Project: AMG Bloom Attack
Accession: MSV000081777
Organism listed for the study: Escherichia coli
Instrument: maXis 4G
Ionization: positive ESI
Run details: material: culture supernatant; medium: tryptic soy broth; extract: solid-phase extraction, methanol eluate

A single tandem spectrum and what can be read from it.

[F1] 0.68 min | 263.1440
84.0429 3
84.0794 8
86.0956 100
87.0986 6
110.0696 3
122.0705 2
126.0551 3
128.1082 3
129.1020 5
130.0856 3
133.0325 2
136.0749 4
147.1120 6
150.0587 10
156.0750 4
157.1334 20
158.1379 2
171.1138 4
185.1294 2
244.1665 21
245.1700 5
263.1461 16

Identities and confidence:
F1 (263.1440): Tentative: H-Ile-Met-OH (C11H22N2O3S, [M+H]+), CCC(C)C(N)C(=O)NC(CCSC)C(=O)O, or a close isomer. Alternative with the same formula: Leu-met (CSCCC(NC(=O)C(N)CC(C)C)C(=O)O). Belongs to Organic acids and derivatives > Carboxylic acids and derivatives.
